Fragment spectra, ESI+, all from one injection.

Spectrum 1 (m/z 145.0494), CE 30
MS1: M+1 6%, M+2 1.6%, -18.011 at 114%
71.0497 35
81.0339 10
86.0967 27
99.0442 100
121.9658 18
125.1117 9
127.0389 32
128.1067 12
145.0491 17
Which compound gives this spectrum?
Ion C6H9O4+; neutral C6H8O4, RDBE 3; structure open. Elutes at 19.0 min.
Assigned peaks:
- m/z 71.0497 C4H7O+ (loss of C2H2O3)
- m/z 81.0339 C5H5O+ (loss of CH2O2 + H2O)
- m/z 99.0442 C5H7O2+ (loss of CH2O2)
- m/z 127.0389 C6H7O3+ (loss of H2O)
- m/z 145.0491 C6H9O4+ (precursor)

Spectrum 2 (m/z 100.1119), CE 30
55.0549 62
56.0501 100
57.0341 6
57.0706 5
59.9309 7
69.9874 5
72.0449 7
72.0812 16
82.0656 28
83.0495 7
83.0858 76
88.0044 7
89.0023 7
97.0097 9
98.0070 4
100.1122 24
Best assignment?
Likely formula C6H13N ([M+H]+, ion C6H14N+). Estimated probability 0.98. Elutes at 19.1 min.
Ranked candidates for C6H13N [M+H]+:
- Cyclohexylamine, NC1CCCCC1, p=0.29
- none of these, p=0.71
Assigned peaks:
- m/z 55.0549 C4H7+ (loss of C2H7N)
- m/z 56.0501 C3H6N+ (loss of C3H8)
- m/z 57.0706 C4H9+ (loss of C2H5N)
- m/z 72.0812 C4H10N+ (loss of C2H4)
- m/z 83.0858 C6H11+ (loss of NH3)
- m/z 100.1122 C6H14N+ (precursor)

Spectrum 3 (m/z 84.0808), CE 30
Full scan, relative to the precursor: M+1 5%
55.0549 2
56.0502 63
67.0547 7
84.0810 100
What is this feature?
The ion is C5H10N+. Estimated probability 1.00. Elutes at 19.1 min.
Ranked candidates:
- Prolinol, OCC1CCCN1 as [M+H-H2O]+, p=0.14
- piperidin-3-ol, OC1CCCNC1 as [M+H-H2O]+, p=0.10
- Tetrahydropyridine, C1=CNCCC1 as [M+H]+, p=0.05
- none of these, p=0.71
Assigned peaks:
- m/z 56.0502 C3H6N+ (loss of C2H4)
- m/z 67.0547 C5H7+ (loss of NH3)
- m/z 84.0810 C5H10N+ (precursor)

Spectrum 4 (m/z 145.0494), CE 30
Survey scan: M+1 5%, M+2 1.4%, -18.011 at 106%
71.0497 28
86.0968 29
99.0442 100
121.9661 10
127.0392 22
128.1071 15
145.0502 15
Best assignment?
Formula only (level 4): C6H8O4, [M+H]+. Elutes at 19.3 min.
Assigned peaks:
- m/z 71.0497 C4H7O+ (loss of C2H2O3)
- m/z 99.0442 C5H7O2+ (loss of CH2O2)
- m/z 127.0392 C6H7O3+ (loss of H2O)
- m/z 145.0502 C6H9O4+ (precursor)

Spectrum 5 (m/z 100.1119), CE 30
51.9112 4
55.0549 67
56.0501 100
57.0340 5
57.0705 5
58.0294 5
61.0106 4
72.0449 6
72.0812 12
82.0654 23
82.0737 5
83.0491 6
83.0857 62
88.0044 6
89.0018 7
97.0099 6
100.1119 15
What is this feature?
Likely formula C6H13N ([M+H]+, ion C6H14N+). Estimated probability 0.98. Elutes at 19.3 min.
Ranked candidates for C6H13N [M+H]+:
- Cyclohexylamine, NC1CCCCC1, p=0.29
- none of these, p=0.71
Assigned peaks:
- m/z 55.0549 C4H7+ (loss of C2H7N)
- m/z 56.0501 C3H6N+ (loss of C3H8)
- m/z 57.0705 C4H9+ (loss of C2H5N)
- m/z 72.0812 C4H10N+ (loss of C2H4)
- m/z 83.0857 C6H11+ (loss of NH3)
- m/z 100.1119 C6H14N+ (precursor)

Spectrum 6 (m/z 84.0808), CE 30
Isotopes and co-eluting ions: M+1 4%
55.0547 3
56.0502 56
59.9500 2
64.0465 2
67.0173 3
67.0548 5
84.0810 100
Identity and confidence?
The ion is C5H10N+. Estimated probability 1.00. Elutes at 19.4 min.
Assigned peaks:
- m/z 55.0547 C4H7+ (loss of CH3N)
- m/z 56.0502 C3H6N+ (loss of C2H4)
- m/z 67.0548 C5H7+ (loss of NH3)
- m/z 84.0810 C5H10N+ (precursor)

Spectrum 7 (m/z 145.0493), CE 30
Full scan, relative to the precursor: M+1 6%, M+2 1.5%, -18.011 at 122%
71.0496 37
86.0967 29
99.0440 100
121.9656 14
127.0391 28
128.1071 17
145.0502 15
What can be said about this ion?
Best formula C6H8O4 as [M+H]+; not identified further. Elutes at 19.5 min.
Assigned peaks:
- m/z 71.0496 C4H7O+ (loss of C2H2O3)
- m/z 99.0440 C5H7O2+ (loss of CH2O2)
- m/z 127.0391 C6H7O3+ (loss of H2O)
- m/z 145.0502 C6H9O4+ (precursor)

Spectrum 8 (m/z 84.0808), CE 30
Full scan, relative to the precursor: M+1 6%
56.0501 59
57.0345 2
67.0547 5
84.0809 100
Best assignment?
The ion is C5H10N+. Estimated probability 1.00. Elutes at 19.7 min.
Assigned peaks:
- m/z 56.0501 C3H6N+ (loss of C2H4)
- m/z 67.0547 C5H7+ (loss of NH3)
- m/z 84.0809 C5H10N+ (precursor)

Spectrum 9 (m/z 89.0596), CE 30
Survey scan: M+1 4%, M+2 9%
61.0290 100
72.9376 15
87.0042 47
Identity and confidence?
Likely formula C4H8O2 ([M+H]+, ion C4H9O2+). Estimated probability 0.91. Elutes at 19.7 min.
Ranked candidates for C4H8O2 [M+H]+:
- Ethyl acetate, CCOC(C)=O, p=0.16
- 1,4-Dioxane, C1COCCO1, p=0.05
- none of these, p=0.79
Assigned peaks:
- m/z 61.0290 C2H5O2+ (loss of C2H4)

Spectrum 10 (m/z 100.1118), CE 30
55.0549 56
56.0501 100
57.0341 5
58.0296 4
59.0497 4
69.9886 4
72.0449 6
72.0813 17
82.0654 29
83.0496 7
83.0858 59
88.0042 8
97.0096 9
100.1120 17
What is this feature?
Likely formula C6H13N ([M+H]+, ion C6H14N+). Estimated probability 0.98. Elutes at 19.8 min.
Ranked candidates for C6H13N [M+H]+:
- Cyclohexylamine, NC1CCCCC1, p=0.29
- none of these, p=0.71
Assigned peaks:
- m/z 55.0549 C4H7+ (loss of C2H7N)
- m/z 56.0501 C3H6N+ (loss of C3H8)
- m/z 72.0813 C4H10N+ (loss of C2H4)
- m/z 83.0858 C6H11+ (loss of NH3)
- m/z 100.1120 C6H14N+ (precursor)

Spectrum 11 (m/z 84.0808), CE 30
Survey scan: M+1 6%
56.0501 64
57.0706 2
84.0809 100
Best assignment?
The ion is C5H10N+. Estimated probability 1.00. Elutes at 19.9 min.
Ranked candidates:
- Pentanenitrile, CCCCC#N as [M+H]+, p=0.11
- piperidin-2-ol, OC1CCCCN1 as [M+H-H2O]+, p=0.03
- piperidin-4-ol, OC1CCNCC1 as [M+H-H2O]+, p=0.03
- Prolinol, OCC1CCCN1 as [M+H-H2O]+, p=0.03
- Pentanamide, CCCCC(N)=O as [M+H-H2O]+, p=0.03
- none of these, p=0.77
Assigned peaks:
- m/z 56.0501 C3H6N+ (loss of C2H4)
- m/z 84.0809 C5H10N+ (precursor)

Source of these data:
Acquired on: Thermo Scientific Q Exactive Plus
